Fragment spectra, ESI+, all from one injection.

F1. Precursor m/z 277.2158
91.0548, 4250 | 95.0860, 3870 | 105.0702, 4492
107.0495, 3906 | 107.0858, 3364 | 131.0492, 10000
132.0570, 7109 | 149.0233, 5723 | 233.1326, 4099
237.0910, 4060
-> The ion is C18H29O2+. Confidence 1.00. Retention 262 s.
Peak assignments: 91.0548 C7H7+ | 95.0860 C7H11+ | 105.0702 C8H9+ | 107.0495 C7H7O+ | 107.0858 C8H11+ | 131.0492 C9H7O+ | 132.0570 C9H8O+•

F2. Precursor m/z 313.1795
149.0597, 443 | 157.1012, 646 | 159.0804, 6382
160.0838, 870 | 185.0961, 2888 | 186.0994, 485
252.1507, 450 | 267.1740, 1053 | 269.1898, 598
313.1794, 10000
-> The ion is C20H25O3+. Likely class: Prenol lipids. Confidence 1.00. Retention 244 s.
Peak assignments: 149.0597 C9H9O2+ | 157.1012 C12H13+ | 159.0804 C11H11O+ | 185.0961 C13H13O+ | 267.1740 C19H23O+ | 269.1898 C19H25O+ | 313.1794 C20H25O3+ (precursor)

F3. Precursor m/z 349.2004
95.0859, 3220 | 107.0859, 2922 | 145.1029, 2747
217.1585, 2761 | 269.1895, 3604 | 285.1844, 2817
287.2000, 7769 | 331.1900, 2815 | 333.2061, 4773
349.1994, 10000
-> The ion is C20H29O5+. Confidence 1.00. Retention 257 s.
Peak assignments: 95.0859 C7H11+ | 107.0859 C8H11+ | 217.1585 C15H21O+ | 269.1895 C19H25O+ | 285.1844 C19H25O2+ | 287.2000 C19H27O2+ | 331.1900 C20H27O4+ | 349.1994 C20H29O5+ (precursor)

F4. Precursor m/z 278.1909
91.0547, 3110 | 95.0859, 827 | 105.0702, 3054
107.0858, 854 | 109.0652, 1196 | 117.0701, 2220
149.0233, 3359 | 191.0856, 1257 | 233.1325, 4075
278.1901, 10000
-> The ion is C20H24N+. Confidence 1.00. Retention 247 s.
Peak assignments: 91.0547 C7H7+ | 95.0859 C7H11+ | 105.0702 C8H9+ | 107.0858 C8H11+ | 117.0701 C9H9+ | 191.0856 C15H11+ | 233.1325 C18H17+ | 278.1901 C20H24N+ (precursor)

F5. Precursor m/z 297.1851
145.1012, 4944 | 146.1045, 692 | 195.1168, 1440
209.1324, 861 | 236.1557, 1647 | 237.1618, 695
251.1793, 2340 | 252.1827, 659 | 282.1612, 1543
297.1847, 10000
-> The ion is C20H25O2+. Confidence 1.00. Retention 241 s.
Peak assignments: 145.1012 C11H13+ | 195.1168 C15H15+ | 209.1324 C16H17+ | 236.1557 C18H20+• | 251.1793 C19H23+ | 282.1612 C19H22O2+• | 297.1847 C20H25O2+ (precursor)

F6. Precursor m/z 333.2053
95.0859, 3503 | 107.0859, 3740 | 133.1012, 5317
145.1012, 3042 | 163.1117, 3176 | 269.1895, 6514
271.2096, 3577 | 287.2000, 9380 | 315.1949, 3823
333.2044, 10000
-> The ion is C20H29O4+. Confidence 1.00. Co-elutes with F3, which gives this ion as a fragment: possibly formed in the source. Retention 255 s.
Peak assignments: 95.0859 C7H11+ | 107.0859 C8H11+ | 145.1012 C11H13+ | 163.1117 C11H15O+ | 269.1895 C19H25O+ | 287.2000 C19H27O2+ | 315.1949 C20H27O3+ | 333.2044 C20H29O4+ (precursor)

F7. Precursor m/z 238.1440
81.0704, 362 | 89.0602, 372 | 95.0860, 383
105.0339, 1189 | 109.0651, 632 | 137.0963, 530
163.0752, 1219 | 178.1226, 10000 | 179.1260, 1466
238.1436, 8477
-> The ion is C13H20NO3+. Confidence 1.00. Retention 245 s.
Peak assignments: 105.0339 C7H5O+ | 109.0651 C7H9O+ | 137.0963 C9H13O+ | 163.0752 C10H11O2+ | 178.1226 C11H16NO+ | 238.1436 C13H20NO3+ (precursor)

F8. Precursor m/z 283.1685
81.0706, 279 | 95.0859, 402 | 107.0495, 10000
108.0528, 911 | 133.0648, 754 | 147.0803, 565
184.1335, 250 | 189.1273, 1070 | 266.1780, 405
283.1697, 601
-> The ion is C19H23O2+. Confidence 1.00. Retention 248 s.
Peak assignments: 95.0859 C7H11+ | 107.0495 C7H7O+ | 133.0648 C9H9O+ | 147.0803 C10H11O+ | 189.1273 C13H17O+ | 283.1697 C19H23O2+ (precursor)
Candidates for C19H24O3 [M+H-H2O]+, with the chance of each: 0.10 Centrolobol, Oc1ccc(CCCCC(O)CCc2ccc(O)cc2)cc1 | 0.90 something else

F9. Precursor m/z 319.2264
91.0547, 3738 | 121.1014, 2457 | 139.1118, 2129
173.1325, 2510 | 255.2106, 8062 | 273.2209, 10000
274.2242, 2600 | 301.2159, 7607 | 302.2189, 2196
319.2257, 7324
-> The ion is C20H31O3+. Likely class: Prenol lipids. Confidence 1.00. Retention 240 s.
Peak assignments: 91.0547 C7H7+ | 121.1014 C9H13+ | 139.1118 C9H15O+ | 173.1325 C13H17+ | 255.2106 C19H27+ | 273.2209 C19H29O+ | 301.2159 C20H29O2+ | 319.2257 C20H31O3+ (precursor)

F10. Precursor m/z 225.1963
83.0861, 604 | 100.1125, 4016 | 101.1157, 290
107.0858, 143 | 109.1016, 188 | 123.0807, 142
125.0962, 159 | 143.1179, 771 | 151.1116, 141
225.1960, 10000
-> Dicyclohexylurea, O=C(NC1CCCCC1)NC1CCCCC1; C13H24N2O, [M+H]+. No standard was run. Likely class: Organic carbonic acids and derivatives. Confidence 0.93. Retention 254 s.
Peak assignments: 83.0861 C6H11+ (*C1CCCCC1) | 100.1125 C6H14N+ (*NC1CCCCC1) | 109.1016 C8H13+ | 143.1179 C7H15N2O+ (*NC(=O)NC1CCCCC1) | 225.1960 C13H25N2O+ (precursor)
Candidates for C13H24N2O [M+H]+, with the chance of each: 0.93 Dicyclohexylurea, O=C(NC1CCCCC1)NC1CCCCC1 | 0.07 something else

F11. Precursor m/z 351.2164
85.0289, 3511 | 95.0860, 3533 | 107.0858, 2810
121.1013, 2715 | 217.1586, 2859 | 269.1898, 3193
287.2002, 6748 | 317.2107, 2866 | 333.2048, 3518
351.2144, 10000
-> No annotation. Retention 256 s.

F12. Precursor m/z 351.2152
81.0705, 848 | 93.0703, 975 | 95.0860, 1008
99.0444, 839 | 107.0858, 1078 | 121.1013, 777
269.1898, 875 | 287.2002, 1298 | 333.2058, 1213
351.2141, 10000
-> No confident match or formula. Retention 250 s.

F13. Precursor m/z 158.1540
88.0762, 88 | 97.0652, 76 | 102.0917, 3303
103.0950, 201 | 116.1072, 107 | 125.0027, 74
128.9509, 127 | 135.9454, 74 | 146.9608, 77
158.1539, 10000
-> C9H20NO+; most likely C9H19NO as [M+H]+. No structure assigned. Confidence 0.95. Retention 243 s.
Peak assignments: 102.0917 C5H12NO+ | 158.1539 C9H20NO+ (precursor)

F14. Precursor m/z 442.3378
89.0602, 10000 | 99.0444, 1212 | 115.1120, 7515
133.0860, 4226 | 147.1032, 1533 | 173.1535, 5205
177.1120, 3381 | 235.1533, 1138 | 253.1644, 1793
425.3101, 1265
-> C21H48NO8+; most likely C21H44O8 as [M+NH4]+. No structure assigned. Confidence 0.99. Retention 248 s.
Peak assignments: 89.0602 C4H9O2+ | 99.0444 C5H7O2+ | 115.1120 C7H15O+ | 173.1535 C10H21O2+ | 177.1120 C8H17O4+ | 235.1533 C11H23O5+ | 253.1644 C11H25O6+ | 425.3101 C21H45O8+
Candidates for C21H44O8 [M+NH4]+, with the chance of each: 0.15 CCCCOCC(C)OCC(C)OCC(C)OCCOCCOCCOCCO (in silico) | 0.85 something else

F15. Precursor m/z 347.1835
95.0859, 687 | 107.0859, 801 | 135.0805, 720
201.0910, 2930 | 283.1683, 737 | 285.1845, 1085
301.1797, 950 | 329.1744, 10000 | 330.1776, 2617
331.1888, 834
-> C20H27O5+; most likely C20H26O5 as [M+H]+. No structure assigned. Likely class: Prenol lipids. Confidence 0.92. Retention 241 s.
Peak assignments: 95.0859 C7H11+ | 107.0859 C8H11+ | 135.0805 C9H11O+ | 201.0910 C13H13O2+ | 283.1683 C19H23O2+ | 285.1845 C19H25O2+ | 301.1797 C19H25O3+ | 329.1744 C20H25O4+

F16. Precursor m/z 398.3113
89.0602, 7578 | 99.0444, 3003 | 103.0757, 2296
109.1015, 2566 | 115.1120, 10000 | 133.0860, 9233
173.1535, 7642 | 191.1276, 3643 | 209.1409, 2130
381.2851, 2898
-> The ion is C19H44NO7+. Confidence 0.98. Retention 248 s.
Peak assignments: 89.0602 C4H9O2+ | 99.0444 C5H7O2+ | 103.0757 C5H11O2+ | 109.1015 C8H13+ | 115.1120 C7H15O+ | 173.1535 C10H21O2+ | 191.1276 C9H19O4+ | 209.1409 C12H19NO2+• | 381.2851 C19H41O7+

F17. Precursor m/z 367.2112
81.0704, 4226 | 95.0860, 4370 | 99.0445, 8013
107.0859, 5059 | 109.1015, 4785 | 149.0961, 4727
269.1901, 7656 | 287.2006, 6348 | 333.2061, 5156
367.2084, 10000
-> No confident match or formula. Retention 244 s.

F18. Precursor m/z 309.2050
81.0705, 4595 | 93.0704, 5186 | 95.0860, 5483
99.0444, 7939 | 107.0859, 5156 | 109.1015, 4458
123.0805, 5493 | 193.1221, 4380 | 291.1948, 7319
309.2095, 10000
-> Not annotated. Retention 259 s.

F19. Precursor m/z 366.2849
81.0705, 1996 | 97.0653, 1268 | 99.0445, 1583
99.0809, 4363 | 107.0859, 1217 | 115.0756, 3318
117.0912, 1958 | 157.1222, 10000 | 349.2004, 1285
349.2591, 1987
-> C18H40NO6+; most likely C18H36O6 as [M+NH4]+. No structure assigned. Confidence 0.91. Retention 251 s.
Peak assignments: 81.0705 C6H9+ | 97.0653 C6H9O+ | 99.0445 C5H7O2+ | 99.0809 C6H11O+ | 107.0859 C8H11+ | 115.0756 C6H11O2+ | 117.0912 C6H13O2+ | 157.1222 C9H17O2+ | 349.2591 C18H37O6+
Candidates for C18H36O6 [M+NH4]+, with the chance of each: 0.07 CC1COC(C)COC(C)COC(C)COC(C)COC(C)CO1 | 0.04 1,5,9,13,17,21-hexaoxacyclotetracosane, C1COCCCOCCCOCCCOCCCOCCCOC1 | 0.04 C=CCOCC(C)OCC(C)OCC(C)OCC(C)OCC(C)O | 0.85 something else

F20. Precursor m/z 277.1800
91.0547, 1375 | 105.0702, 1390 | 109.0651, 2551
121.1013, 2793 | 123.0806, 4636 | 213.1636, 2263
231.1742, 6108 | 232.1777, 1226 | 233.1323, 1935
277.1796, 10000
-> The ion is C17H25O3+. Confidence 1.00. Retention 240 s.
Peak assignments: 91.0547 C7H7+ | 105.0702 C8H9+ | 109.0651 C7H9O+ | 121.1013 C9H13+ | 123.0806 C8H11O+ | 213.1636 C16H21+ | 231.1742 C16H23O+ | 277.1796 C17H25O3+ (precursor)

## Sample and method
Source given for the study: environmental samples
Mass spectrometer: Q Exactive
Preparation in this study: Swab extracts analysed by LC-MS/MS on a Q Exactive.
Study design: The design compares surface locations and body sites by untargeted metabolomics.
This injection: area: Driver; material: car surface swab
Title: MS Human habitat Group 3
